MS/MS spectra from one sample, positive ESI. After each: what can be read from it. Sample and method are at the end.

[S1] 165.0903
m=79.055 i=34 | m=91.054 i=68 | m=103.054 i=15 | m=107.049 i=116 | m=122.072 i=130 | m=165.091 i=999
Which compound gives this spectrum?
Composition C10H13O2+; not identified further. Retention time: 1213 s.
Peak assignments: 79.055 C6H7+ | 91.054 C7H7+ | 103.054 C8H7+ | 107.049 C7H7O+ | 122.072 C8H10O+• | 165.091 C10H13O2+ (precursor)

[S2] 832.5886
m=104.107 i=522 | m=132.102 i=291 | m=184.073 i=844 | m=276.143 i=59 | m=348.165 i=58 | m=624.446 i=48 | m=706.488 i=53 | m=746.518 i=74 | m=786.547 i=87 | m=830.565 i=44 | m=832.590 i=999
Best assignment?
Level 3: PC 40:7 | C48H82NO8P | [M+H]+. Sum composition; the individual chains are not resolved. Retention time: 1207 s.
Peak assignments: 104.107 C5H14NO+ | 132.102 C6H14NO2+ | 832.590 C48H83NO8P+ (precursor)

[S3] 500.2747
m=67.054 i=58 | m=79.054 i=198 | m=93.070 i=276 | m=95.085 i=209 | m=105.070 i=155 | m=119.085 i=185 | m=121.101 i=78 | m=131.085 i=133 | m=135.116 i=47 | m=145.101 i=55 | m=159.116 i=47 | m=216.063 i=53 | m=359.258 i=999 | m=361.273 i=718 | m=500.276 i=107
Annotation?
Fragments are those of a lysophosphatidylethanolamine. Mass fits LPE 20:5, C25H42NO7P, as [M+H]+. Retention time: 699 s.
Peak assignments: 67.054 C5H7+ | 79.054 C6H7+ | 93.070 C7H9+ | 95.085 C7H11+ | 105.070 C8H9+ | 119.085 C9H11+ | 121.101 C9H13+ | 131.085 C10H11+ | 135.116 C10H15+ | 145.101 C11H13+ | 159.116 C12H15+ | 216.063 C5H15NO6P+ | 359.258 C23H35O3+ | 361.273 C23H37O3+ | 500.276 C25H43NO7P+ (precursor)

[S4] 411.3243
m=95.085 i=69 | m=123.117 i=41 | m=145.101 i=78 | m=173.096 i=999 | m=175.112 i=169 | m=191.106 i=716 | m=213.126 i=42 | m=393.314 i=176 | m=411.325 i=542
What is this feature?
Composition C28H43O2+; not identified further. Likely class: Steroids and steroid derivatives. Retention time: 976 s.
Peak assignments: 95.085 C7H11+ | 123.117 C9H15+ | 145.101 C11H13+ | 173.096 C12H13O+ | 175.112 C12H15O+ | 191.106 C12H15O2+ | 213.126 C15H17O+ | 393.314 C28H41O+ | 411.325 C28H43O2+ (precursor)

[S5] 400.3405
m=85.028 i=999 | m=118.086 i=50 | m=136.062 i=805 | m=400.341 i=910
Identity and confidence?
Composition C23H46NO4+; not identified further. Likely class: Fatty Acyls. Retention time: 889 s.
Peak assignments: 85.028 C4H5O2+ | 118.086 C5H12NO2+ | 400.341 C23H46NO4+ (precursor)

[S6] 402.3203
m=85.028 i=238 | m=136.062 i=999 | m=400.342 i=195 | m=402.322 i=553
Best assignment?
C23H40N5O+; most likely C23H39N5O as [M+H]+. No structure assigned. Retention time: 894 s.
Peak assignments: 136.062 C5H6N5+ | 402.322 C23H40N5O+ (precursor)
Ranked candidates for C23H39N5O [M+H]+: CCCCCCCCCCCCCCCCCC(=O)Nc1ncnc2nc[nH]c12 (in silico), p=20% | something else, p=80%

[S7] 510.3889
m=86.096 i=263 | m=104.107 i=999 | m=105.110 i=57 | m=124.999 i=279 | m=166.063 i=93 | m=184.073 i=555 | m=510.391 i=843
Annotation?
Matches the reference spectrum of LPC O-18:0: C26H56NO6P, ion [M+H]+. (ether lysophosphatidylcholine). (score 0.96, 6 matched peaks). Retention time: 877 s.
Peak assignments: 86.096 C5H12N+ | 104.107 C5H14NO+ | 124.999 C2H6O4P+ | 166.063 C5H13NO3P+ | 510.391 C26H57NO6P+ (precursor)

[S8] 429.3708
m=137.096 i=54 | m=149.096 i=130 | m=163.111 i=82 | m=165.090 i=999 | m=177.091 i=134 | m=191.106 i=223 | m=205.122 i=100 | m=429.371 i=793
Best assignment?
Composition C29H49O2+; not identified further. Likely class: Prenol lipids. Retention time: 1215 s.
Peak assignments: 137.096 C9H13O+ | 149.096 C10H13O+ | 163.111 C11H15O+ | 165.090 C10H13O2+ | 177.091 C11H13O2+ | 191.106 C12H15O2+ | 205.122 C13H17O2+ | 429.371 C29H49O2+ (precursor)
Ranked candidates for C29H48O2 [M+H]+: Cc1c(C)c2c(c(C)c1O)CCC(C)(C=CCC(C)CCCC(C)CCCC(C)C)O2, p=26% | something else, p=74%

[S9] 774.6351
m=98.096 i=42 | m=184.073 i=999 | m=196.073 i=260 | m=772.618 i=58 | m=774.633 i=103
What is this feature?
ether phosphatidylcholine; PC O-36:1; C44H88NO7P; [M+H]+. Retention time: 1147 s.
Peak assignments: 98.096 C6H12N+ | 196.073 C6H15NO4P+ | 774.633 C44H89NO7P+ (precursor)

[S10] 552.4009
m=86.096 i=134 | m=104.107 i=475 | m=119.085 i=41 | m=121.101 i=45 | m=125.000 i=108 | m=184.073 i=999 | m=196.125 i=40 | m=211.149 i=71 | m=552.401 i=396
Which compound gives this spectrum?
[M+H]+ of LPC 20:0, C28H58NO7P (rule-based lipid annotation). Retention time: 936 s.
Peak assignments: 86.096 C5H12N+ | 104.107 C5H14NO+ | 119.085 C9H11+ | 121.101 C9H13+ | 125.000 C2H6O4P+ | 211.149 C16H19+ | 552.401 C28H59NO7P+ (precursor)

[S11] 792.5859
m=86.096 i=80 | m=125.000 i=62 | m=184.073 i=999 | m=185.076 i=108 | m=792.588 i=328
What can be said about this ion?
[M+H]+ of PC O-38:6, C46H82NO7P (rule-based lipid annotation). Retention time: 1196 s.
Peak assignments: 86.096 C5H12N+ | 125.000 C2H6O4P+ | 792.588 C46H83NO7P+ (precursor)

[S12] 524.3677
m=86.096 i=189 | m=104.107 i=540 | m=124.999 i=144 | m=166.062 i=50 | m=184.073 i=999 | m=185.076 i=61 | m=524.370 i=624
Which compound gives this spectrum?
lysophosphatidylcholine; LPC 18:0; C26H54NO7P; [M+H]+. Retention time: 851 s.
Peak assignments: 86.096 C5H12N+ | 104.107 C5H14NO+ | 124.999 C2H6O4P+ | 166.062 C5H13NO3P+ | 524.370 C26H55NO7P+ (precursor)

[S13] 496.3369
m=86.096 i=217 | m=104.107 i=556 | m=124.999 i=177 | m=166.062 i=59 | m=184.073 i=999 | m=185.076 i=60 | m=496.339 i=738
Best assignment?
Level 3: LPC 16:0 | C24H50NO7P | [M+H]+. Retention time: 772 s.
Peak assignments: 86.096 C5H12N+ | 104.107 C5H14NO+ | 124.999 C2H6O4P+ | 166.062 C5H13NO3P+ | 496.339 C24H51NO7P+ (precursor)

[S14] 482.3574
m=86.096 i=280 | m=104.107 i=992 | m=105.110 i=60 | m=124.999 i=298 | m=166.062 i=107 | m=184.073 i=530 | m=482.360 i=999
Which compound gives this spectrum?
[M+H]+ of LPC O-16:0, C24H52NO6P; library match, given at the level the spectrum supports. The spectrum gives chain length, not branching or attachment site. Belongs to ether lysophosphatidylcholine. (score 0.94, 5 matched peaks). Retention time: 795 s.
Peak assignments: 86.096 C5H12N+ | 104.107 C5H14NO+ | 124.999 C2H6O4P+ | 166.062 C5H13NO3P+ | 482.360 C24H53NO6P+ (precursor)

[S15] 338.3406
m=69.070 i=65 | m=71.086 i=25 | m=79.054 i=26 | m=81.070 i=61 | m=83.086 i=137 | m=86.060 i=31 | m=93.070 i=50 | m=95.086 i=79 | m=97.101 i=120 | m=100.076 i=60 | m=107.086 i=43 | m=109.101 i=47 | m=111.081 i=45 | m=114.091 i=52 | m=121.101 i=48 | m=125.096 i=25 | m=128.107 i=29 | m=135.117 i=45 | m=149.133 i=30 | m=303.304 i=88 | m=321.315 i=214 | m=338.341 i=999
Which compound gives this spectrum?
[M+H]+ of FA 22:1 amide, C22H43NO; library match, given at the level the spectrum supports. Double-bond position and branching are not determined. Class: fatty acid amide. Retention time: 1135 s.
Peak assignments: 69.070 C5H9+ | 71.086 C5H11+ | 79.054 C6H7+ | 81.070 C6H9+ | 83.086 C6H11+ | 86.060 C4H8NO+ | 93.070 C7H9+ | 95.086 C7H11+ | 97.101 C7H13+ | 100.076 C5H10NO+ | 107.086 C8H11+ | 109.101 C8H13+ | 111.081 C7H11O+ | 114.091 C6H12NO+ | 121.101 C9H13+ | 125.096 C8H13O+ | 128.107 C7H14NO+ | 135.117 C10H15+ | 149.133 C11H17+ | 303.304 C22H39+ | 321.315 C22H41O+ | 338.341 C22H44NO+ (precursor)

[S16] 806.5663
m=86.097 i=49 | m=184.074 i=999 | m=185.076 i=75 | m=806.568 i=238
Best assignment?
Lipid PC 38:6 (C46H80NO8P, [M+H]+); chains and positions are not fixed. Retention time: 1061 s.
Peak assignments: 86.097 C5H12N+ | 806.568 C46H81NO8P+ (precursor)

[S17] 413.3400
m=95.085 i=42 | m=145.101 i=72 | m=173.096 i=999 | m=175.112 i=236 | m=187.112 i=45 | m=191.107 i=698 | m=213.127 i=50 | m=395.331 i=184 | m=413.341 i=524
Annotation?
C28H45O2+; most likely C28H44O2 as [M+H]+. No structure assigned. Likely class: Steroids and steroid derivatives. Retention time: 1048 s.
Peak assignments: 95.085 C7H11+ | 145.101 C11H13+ | 173.096 C12H13O+ | 175.112 C12H15O+ | 187.112 C13H15O+ | 191.107 C12H15O2+ | 213.127 C15H17O+ | 395.331 C28H43O+ | 413.341 C28H45O2+ (precursor)
Ranked candidates for C28H44O2 [M+H]+: CC(C)C(C)CCC(C)C1CCC2C3=C(CCC21C)C1(C)CCC(O)CC1=CC3=O (in silico), p=20% | something else, p=80%

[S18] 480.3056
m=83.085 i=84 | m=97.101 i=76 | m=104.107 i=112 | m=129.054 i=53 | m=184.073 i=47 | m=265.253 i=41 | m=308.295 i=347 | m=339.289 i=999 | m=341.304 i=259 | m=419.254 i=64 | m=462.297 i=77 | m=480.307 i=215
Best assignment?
Level 3: LPE 18:1 | C23H46NO7P | [M+H]+. Retention time: 832 s.
Peak assignments: 83.085 C6H11+ | 97.101 C7H13+ | 129.054 C6H9O3+ | 265.253 C18H33O+ | 308.295 C20H38NO+ | 339.289 C21H39O3+ | 341.304 C21H41O3+ | 419.254 C21H40O6P+ | 462.297 C23H45NO6P+ | 480.307 C23H47NO7P+ (precursor)

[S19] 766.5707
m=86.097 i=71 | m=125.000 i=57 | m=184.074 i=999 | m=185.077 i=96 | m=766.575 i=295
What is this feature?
Lipid: PC O-36:5 (C44H80NO7P, [M+H]+). Sum composition; the individual chains are not resolved. Retention time: 1159 s.
Peak assignments: 86.097 C5H12N+ | 125.000 C2H6O4P+ | 766.575 C44H81NO7P+ (precursor)

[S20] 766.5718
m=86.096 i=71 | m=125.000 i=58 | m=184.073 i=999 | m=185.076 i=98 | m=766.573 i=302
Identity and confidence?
[M+H]+ of PC O-36:5, C44H80NO7P (rule-based lipid annotation). Retention time: 1114 s.
Peak assignments: 86.096 C5H12N+ | 125.000 C2H6O4P+ | 766.573 C44H81NO7P+ (precursor)

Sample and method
Sample origin: Orbicella faveolata
Mass spectrometer: impact II
Preparation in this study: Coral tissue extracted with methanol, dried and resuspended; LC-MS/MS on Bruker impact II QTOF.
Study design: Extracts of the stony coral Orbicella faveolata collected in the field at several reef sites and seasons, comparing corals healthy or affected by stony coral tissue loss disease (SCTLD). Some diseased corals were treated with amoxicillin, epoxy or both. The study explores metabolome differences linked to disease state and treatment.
Setting: ECA
Time: Summer
Material: coral tissue extract
Project: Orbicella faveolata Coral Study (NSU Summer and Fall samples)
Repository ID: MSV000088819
